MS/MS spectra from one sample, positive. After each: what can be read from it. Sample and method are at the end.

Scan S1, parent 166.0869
77.039[53]
79.056[47]
84.961[91]
91.053[100]
93.071[88]
95.050[81] "C6H7O+ loss of C3H5NO"
103.055[757] "C8H7+ loss of CH5NO2"
104.058[66]
105.046[118]
120.081[999] "C8H10N+ phenylalanine immonium"
121.085[61]
Result: C9H11NO2, seen as [M+H]+. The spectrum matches Phenylalanine, NC(Cc1ccccc1)C(=O)O (MSI level 2). Regioisomers cannot be ruled out by MS2. tR 27 s.

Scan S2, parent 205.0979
91.054[62] "C7H7+ loss of C4H6N2O2"
115.055[184] "C9H7+ loss of C2H6N2O2"
117.059[98]
118.066[865] "C8H8N+ loss of C3H5NO2"
119.067[60]
130.065[117]
132.082[257] "C9H10N+ loss of C2H3NO2"
142.067[219]
143.073[365]
144.047[43]
144.082[468] "C10H10N+ loss of CH3NO2"
145.085[66]
146.060[999] "C9H8NO+ loss of C2H5NO"
147.060[46]
159.094[157]
160.076[91]
170.060[177] "C11H8NO+ loss of H2O + NH3"
188.072[174] "C11H10NO2+ loss of NH3"
Result: Tryptophan, C11H12N2O2, [M+H]+, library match (level 2). SMILES NC(Cc1c[nH]c2ccccc12)C(=O)O. tR 48 s.

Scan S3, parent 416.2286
81.071[60] "C6H9+"
84.082[51]
102.092[82] "C5H12NO+"
115.039[72] "C5H7O3+"
123.118[323] "C9H15+"
145.050[376] "C6H9O4+"
159.067[155] "C7H11O4+"
202.108[999] "C9H16NO4+"
203.111[113]
216.124[659] "C10H18NO4+"
217.128[60]
228.124[54] "C11H18NO4+ loss of C9H16O4"
242.139[49] "C12H20NO4+ loss of C8H14O4"
416.226[208] "C20H34NO8+ (precursor)"
Result: Ion C20H34NO8+, likely [M+H]+ of C20H33NO8; structure open. tR 174 s.

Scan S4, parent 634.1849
557.160[111]
573.165[68] "C33H20F3N6O+ loss of CH3NO2"
574.157[50]
614.179[58] "C34H22F2N7O3+ loss of HF"
616.175[999] "C34H21F3N7O2+ loss of H2O"
617.179[349]
618.183[72]
632.176[213]
634.187[79] "C34H23F3N7O3+ (precursor)"
Result: Ion C34H23F3N7O3+; neutral C34H22F3N7O3, RDBE 26; structure open. tR 340 s.

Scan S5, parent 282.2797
83.087[46] "C6H11+ loss of C12H25NO"
93.068[48]
95.086[109] "C7H11+ loss of C11H25NO"
107.087[56] "C8H11+ loss of C10H25NO"
133.064[61]
154.943[55]
252.270[249] "C17H34N+ loss of CH2O"
253.274[62]
264.270[478] "C18H34N+ loss of H2O"
282.280[999] "C18H36NO+ (precursor)"
Result: Ion formula C18H36NO+; adduct and structure open. tR 362 s.

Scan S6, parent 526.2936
91.055[70] "C7H7+"
93.070[70] "C7H9+"
105.069[97]
107.087[97] "C8H11+"
119.085[127]
131.086[89] "C10H11+"
133.102[77] "C10H13+"
145.101[114] "C11H13+"
159.118[87] "C12H15+"
195.004[112]
354.281[246] "C24H36NO+ loss of C3H9O6P"
361.272[96]
385.275[999] "C25H37O3+ loss of C2H8NO4P"
386.276[319]
463.221[121]
481.233[979]
482.235[210]
524.277[141]
Result: lysophosphatidylethanolamine; LPE 22:6; C27H44NO7P; [M+H]+. Double-bond position and branching are not determined. tR 371 s.

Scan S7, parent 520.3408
104.108[214] "C5H14NO+"
125.000[52] "C2H6O4P+"
184.074[999] "C5H15NO4P+"
185.077[69]
520.341[213] "C26H51NO7P+ (precursor)"
Result: LPC 18:2, C26H50NO7P, [M+H]+; lysophosphatidylcholine by its class-specific fragments. tR 372 s.

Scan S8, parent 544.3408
86.097[40] "C5H12N+"
104.107[290] "C5H14NO+"
125.000[59] "C2H6O4P+"
184.074[999] "C5H15NO4P+"
185.077[60]
361.275[45] "C23H37O3+ loss of C5H14NO4P"
483.248[125]
544.340[178] "C28H51NO7P+ (precursor)"
Result: lysophosphatidylcholine; LPC 20:4; C28H50NO7P; [M+H]+. tR 375 s.

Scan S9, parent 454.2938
239.235[47]
257.251[79]
282.281[67] "C18H36NO+ loss of C3H9O6P"
311.261[171] "C19H35O3+ loss of C2H10NO4P"
312.263[45]
313.275[999] "C19H37O3+ loss of C2H8NO4P"
314.279[254]
Result: Lipid: LPE 16:0 (C21H44NO7P, [M+H]+). tR 376 s.

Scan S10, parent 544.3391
86.098[52] "C5H12N+"
104.108[176] "C5H14NO+"
125.001[47] "C2H6O4P+"
184.074[999] "C5H15NO4P+"
208.000[45]
361.275[40] "C23H37O3+ loss of C5H14NO4P"
363.295[50]
483.249[50]
544.341[100] "C28H51NO7P+ (precursor)"
Result: lysophosphatidylcholine; LPC 20:4; C28H50NO7P; [M+H]+. tR 380 s.

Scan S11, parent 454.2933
155.011[50] "C3H8O5P+"
282.280[167] "C18H36NO+ loss of C3H9O6P"
313.275[999] "C19H37O3+ loss of C2H8NO4P"
314.279[237]
Result: Fragments are those of a lysophosphatidylethanolamine. Mass fits LPE 16:0, C21H44NO7P, as [M+H]+. tR 383 s.

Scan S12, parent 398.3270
85.029[999] "C4H5O2+"
86.034[66]
135.114[54]
144.101[170]
219.213[47] "C16H27+ loss of C7H17NO4"
237.222[63] "C16H29O+ loss of C7H15NO3"
296.297[143] "C19H38NO+ loss of C4H6O3"
339.255[134] "C20H35O4+ loss of C3H9N"
379.314[64]
398.326[827] "C23H44NO4+ (precursor)"
Result: Ion formula C23H44NO4+; adduct and structure open. tR 383 s.

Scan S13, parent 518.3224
86.098[45] "C5H12N+"
104.108[310] "C5H14NO+"
146.982[212] "C2H5NaO4P+"
184.073[48]
313.276[212] "C19H37O3+"
314.279[48]
459.249[999] "C21H41NaO7P+ loss of C3H9N"
460.252[231]
461.255[41]
518.323[171] "C24H50NNaO7P+ (precursor)"
Result: Tentative: LPC 16:0 (C24H50NO7P, [M+Na]+). tR 383 s.

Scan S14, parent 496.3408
86.097[53] "C5H12N+"
104.108[228] "C5H14NO+"
125.000[70] "C2H6O4P+"
184.074[999] "C5H15NO4P+"
185.077[58]
313.275[46] "C19H37O3+ loss of C5H14NO4P"
496.341[159] "C24H51NO7P+ (precursor)"
Result: lysophosphatidylcholine; LPC 16:0; C24H50NO7P; [M+H]+. tR 386 s.

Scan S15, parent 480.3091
308.295[159] "C20H38NO+ loss of C3H9O6P"
339.291[999] "C21H39O3+ loss of C2H8NO4P"
340.294[248]
Result: LPE 18:1, C23H46NO7P, [M+H]+; lysophosphatidylethanolamine by its class-specific fragments. tR 391 s.

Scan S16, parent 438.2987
155.011[90] "C3H8O5P+"
266.285[999] "C18H36N+ loss of C3H9O6P"
267.287[219]
284.296[242] "C18H38NO+ loss of C3H7O5P"
364.263[82] "C18H39NO4P+ loss of C3H6O2"
420.289[45] "C21H43NO5P+ loss of H2O"
438.299[110] "C21H45NO6P+ (precursor)"
Result: C21H44NO6P, seen as [M+H]+: LPE O-16:1. Class: ether lysophosphatidylethanolamine. tR 391 s.

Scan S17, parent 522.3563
104.108[187] "C5H14NO+"
125.000[49] "C2H6O4P+"
184.074[999] "C5H15NO4P+"
185.077[66]
339.292[62] "C21H39O3+ loss of C5H14NO4P"
522.357[217] "C26H53NO7P+ (precursor)"
Result: Fragments are those of a lysophosphatidylcholine. Mass fits LPC 18:1, C26H52NO7P, as [M+H]+. Double-bond position and branching are not determined. tR 393 s.

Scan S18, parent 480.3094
86.098[88]
98.986[62] "H4O4P+"
104.108[693] "C5H14NO+"
125.001[265] "C2H6O4P+"
155.010[50] "C3H8O5P+"
181.024[97]
184.074[769] "C5H15NO4P+"
240.101[104] "C8H19NO5P+"
308.297[209] "C20H38NO+ loss of C3H9O6P"
309.297[51]
339.291[999] "C21H39O3+ loss of C2H8NO4P"
340.293[329]
341.298[41]
Result: Ion formula C23H47NO7P+; adduct and structure open. Class: Glycerophospholipids. tR 395 s.

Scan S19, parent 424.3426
85.029[838] "C4H5O2+"
121.101[69] "C9H13+"
133.103[48]
144.102[188] "C7H14NO2+"
145.104[46]
353.197[54]
424.343[999] "C25H46NO4+ (precursor)"
Result: Ion formula C25H46NO4+; adduct and structure open. Class: Fatty Acyls. tR 395 s.

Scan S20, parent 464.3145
98.986[45]
155.011[75] "C3H8O5P+"
292.301[999] "C20H38N+ loss of C3H9O6P"
293.303[223]
310.312[229] "C20H40NO+ loss of C3H7O5P"
311.316[49]
390.278[82] "C20H41NO4P+ loss of C3H6O2"
464.315[138] "C23H47NO6P+ (precursor)"
Result: Ion C23H47NO6P+, likely [M+H]+ of C23H46NO6P; structure open. Class: Glycerophospholipids. tR 403 s.
Possible structures for C23H46NO6P [M+H]+ (probability): CCCCCC=CCC=CCCCCCCCCNCCOP(=O)(O)OCC(O)CO (in silico) 14% | none of these 86%

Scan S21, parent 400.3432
85.029[905] "C4H5O2+"
86.032[39]
144.103[150] "C7H14NO2+"
239.237[58]
283.264[158] "C18H35O2+ loss of C5H11NO2"
341.269[193] "C20H37O4+ loss of C3H9N"
342.275[61]
400.343[999] "C23H46NO4+ (precursor)"
Result: Fragments are those of a acylcarnitine. Mass fits CAR 16:0, C23H45NO4, as [M+H]+. tR 406 s.

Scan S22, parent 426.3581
85.029[863] "C4H5O2+"
86.033[36]
95.088[40]
109.102[39] "C8H13+"
144.103[164] "C7H14NO2+"
149.135[37]
367.283[77]
426.359[999] "C25H48NO4+ (precursor)"
Result: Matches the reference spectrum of CAR 18:1: C25H47NO4, ion [M+H]+. Compound class: acylcarnitine. tR 415 s.

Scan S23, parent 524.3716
86.097[44] "C5H12N+"
104.107[224] "C5H14NO+"
125.000[53] "C2H6O4P+"
184.074[999] "C5H15NO4P+"
185.077[64]
341.305[70] "C21H41O3+ loss of C5H14NO4P"
524.372[212] "C26H55NO7P+ (precursor)"
Result: Fragments are those of a lysophosphatidylcholine. Mass fits LPC 18:0, C26H54NO7P, as [M+H]+. tR 422 s.

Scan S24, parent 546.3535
86.097[44] "C5H12N+"
104.107[357] "C5H14NO+"
146.982[162] "C2H5NaO4P+"
184.075[78]
341.307[184] "C21H41O3+"
443.253[47]
487.280[999] "C23H45NaO7P+ loss of C3H9N"
488.283[279]
489.286[41]
546.353[223] "C26H54NNaO7P+ (precursor)"
Result: [M+Na]+ of LPC 18:0, C26H54NO7P; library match, given at the level the spectrum supports. tR 422 s.

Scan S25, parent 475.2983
251.047[891] "C12H12O4P+"
252.050[67]
307.110[999] "C16H20O4P+ loss of C12H24"
308.116[246]
363.172[883] "C20H28O4P+ loss of C8H16"
364.175[207]
419.236[81] "C24H36O4P+ loss of C4H8"
Result: Ion C28H44O4P+, likely [M+H]+ of C28H43O4P; structure open. Class: Organic phosphoric acids and derivatives. tR 466 s.
Possible structures for C28H43O4P [M+H]+ (probability): bis(2,4-ditert-butylphenyl) hydrogen phosphate, CC(C)(C)c1ccc(OP(=O)(O)Oc2ccc(C(C)(C)C)cc2C(C)(C)C)c(C(C)(C)C)c1 30% | bis(2,6-ditert-butylphenyl) hydrogen phosphate, CC(C)(C)c1cccc(C(C)(C)C)c1OP(=O)(O)Oc1c(C(C)(C)C)cccc1C(C)(C)C 7% | CC(C)(C)CC(C)(C)c1ccc(OP(=O)(O)Oc2ccc(C(C)(C)CC(C)(C)C)cc2)cc1 4% | bis(3,5-ditert-butylphenyl) hydrogen phosphate, CC(C)(C)c1cc(OP(=O)(O)Oc2cc(C(C)(C)C)cc(C(C)(C)C)c2)cc(C(C)(C)C)c1 3% | none of these 56%

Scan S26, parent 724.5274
146.982[214]
157.102[61] "C12H13+"
184.074[792] "C5H15NO4P+"
185.075[86]
203.180[116] "C15H23+"
266.288[67]
269.227[92] "C20H29+"
279.267[145]
361.274[999] "C23H37O3+"
362.277[291]
364.262[186] "C18H39NO4P+"
542.491[607]
543.495[149]
583.507[115]
666.484[657]
667.485[262]
722.483[285]
722.984[322]
Result: Ion formula C41H75NO7P+; adduct and structure open. Class: Glycerophospholipids. tR 486 s.

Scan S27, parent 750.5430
133.101[98] "C10H13+"
164.009[77]
184.074[999] "C5H15NO4P+"
185.079[90]
203.181[90] "C15H23+"
361.274[806] "C23H37O3+"
362.281[181] "C23H38O3+•"
385.274[147]
387.288[280]
388.291[107]
390.278[227] "C20H41NO4P+"
606.552[74]
609.519[122]
610.530[76]
704.468[134]
747.515[133]
748.522[75]
750.533[88]
Result: Ion formula C43H77NO7P+; adduct and structure open. Class: Glycerophospholipids. tR 514 s.

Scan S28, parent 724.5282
95.087[60] "C7H11+"
121.099[59]
146.983[51]
184.075[295] "C5H15NO4P+"
203.181[117] "C15H23+"
266.286[101] "C18H36N+"
269.227[76] "C20H29+"
279.270[168] "C19H35O+"
330.280[71] "C22H36NO+"
361.274[999] "C23H37O3+"
362.278[223]
364.260[209]
542.490[273]
543.493[77]
583.511[100] "C39H67O3+ loss of C2H8NO4P"
584.512[55]
666.484[148]
667.488[79]
Result: Ion formula C41H75NO7P+; adduct and structure open. Class: Glycerophospholipids. tR 519 s.

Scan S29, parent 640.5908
226.954[43]
255.234[356] "C16H31O2+"
256.234[82]
283.264[999] "C18H35O2+"
284.267[152]
311.297[263] "C20H39O2+"
312.297[72]
640.589[293] "C39H78NO5+ (precursor)"
Result: Best ion formula, uncertain: C39H78NO5+. tR 522 s.

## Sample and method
Organism: Mus musculus
Instrument: impact
Preparation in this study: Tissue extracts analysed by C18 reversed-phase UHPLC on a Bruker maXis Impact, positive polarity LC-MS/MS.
Sample metadata: treatment: Trichomonas colonization; material: cervix; method: C18 RP-UHPLC positive maXis Impact
Repository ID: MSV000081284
